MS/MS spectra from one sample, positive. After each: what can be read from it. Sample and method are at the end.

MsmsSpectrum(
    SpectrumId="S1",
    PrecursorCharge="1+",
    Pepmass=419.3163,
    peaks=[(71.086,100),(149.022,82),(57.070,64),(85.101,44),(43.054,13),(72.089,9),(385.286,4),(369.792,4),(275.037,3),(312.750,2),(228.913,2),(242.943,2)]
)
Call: Assigned ions: 149.022 C8H5O3+, 71.086 C5H11+. Level 2: Bis(3,5,5-trimethylhexyl) phthalate | C26H42O4 | [M+H]+ | CC(CCOC(=O)c1ccccc1C(=O)OCCC(C)CC(C)(C)C)CC(C)(C)C Stereochemistry is not determined.

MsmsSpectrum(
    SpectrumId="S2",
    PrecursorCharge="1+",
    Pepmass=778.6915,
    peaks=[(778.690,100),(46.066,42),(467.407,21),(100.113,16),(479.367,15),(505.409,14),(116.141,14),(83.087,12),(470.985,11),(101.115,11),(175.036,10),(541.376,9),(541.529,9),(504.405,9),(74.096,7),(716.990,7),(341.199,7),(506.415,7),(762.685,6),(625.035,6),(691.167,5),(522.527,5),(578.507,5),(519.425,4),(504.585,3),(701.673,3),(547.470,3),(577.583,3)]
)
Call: Fragment formulas: 74.096 C4H12N+, 46.066 C2H8N+. Precursor ion composition C48H92NO6+; no structure assigned.

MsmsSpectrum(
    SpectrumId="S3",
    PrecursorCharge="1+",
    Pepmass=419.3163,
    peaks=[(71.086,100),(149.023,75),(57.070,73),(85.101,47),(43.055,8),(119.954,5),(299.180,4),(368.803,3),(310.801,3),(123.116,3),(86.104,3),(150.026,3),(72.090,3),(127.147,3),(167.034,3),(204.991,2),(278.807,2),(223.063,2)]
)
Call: Main product ions: 149.023 C8H5O3+, 85.101 C6H13+, 71.086 C5H11+, 57.070 C4H9+. [M+H]+ of Bis(3,5,5-trimethylhexyl) phthalate (C26H42O4); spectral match. CC(CCOC(=O)c1ccccc1C(=O)OCCC(C)CC(C)(C)C)CC(C)(C)C No standard was run, so an isomer is possible.

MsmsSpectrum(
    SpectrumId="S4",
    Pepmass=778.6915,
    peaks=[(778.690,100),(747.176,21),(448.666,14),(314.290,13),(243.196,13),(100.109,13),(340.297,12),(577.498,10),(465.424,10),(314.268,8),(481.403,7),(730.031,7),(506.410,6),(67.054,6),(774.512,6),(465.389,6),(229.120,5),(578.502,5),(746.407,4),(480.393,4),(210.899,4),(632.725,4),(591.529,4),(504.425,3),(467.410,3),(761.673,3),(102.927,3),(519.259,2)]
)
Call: Unassigned.

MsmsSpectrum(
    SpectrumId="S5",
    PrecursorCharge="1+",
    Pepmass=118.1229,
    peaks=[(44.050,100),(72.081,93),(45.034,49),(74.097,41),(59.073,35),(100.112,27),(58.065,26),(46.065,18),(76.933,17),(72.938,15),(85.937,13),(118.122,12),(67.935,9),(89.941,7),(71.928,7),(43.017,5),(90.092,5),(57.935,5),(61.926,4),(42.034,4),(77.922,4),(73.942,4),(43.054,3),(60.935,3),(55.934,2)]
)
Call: Fragment formulas: 72.081 C4H10N+, 45.034 C2H5O+, 44.050 C2H6N+. Tentative: N,N-Diethylethanolamine (C6H15NO, [M+H]+), CCN(CC)CCO, or a close isomer.

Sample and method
Species: Homo sapiens
Acquired on: 6545 Q-TOF LC/MS
Study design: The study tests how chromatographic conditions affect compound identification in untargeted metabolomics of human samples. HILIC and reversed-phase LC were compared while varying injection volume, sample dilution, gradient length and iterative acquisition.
Dose: 25 uL injection
Project: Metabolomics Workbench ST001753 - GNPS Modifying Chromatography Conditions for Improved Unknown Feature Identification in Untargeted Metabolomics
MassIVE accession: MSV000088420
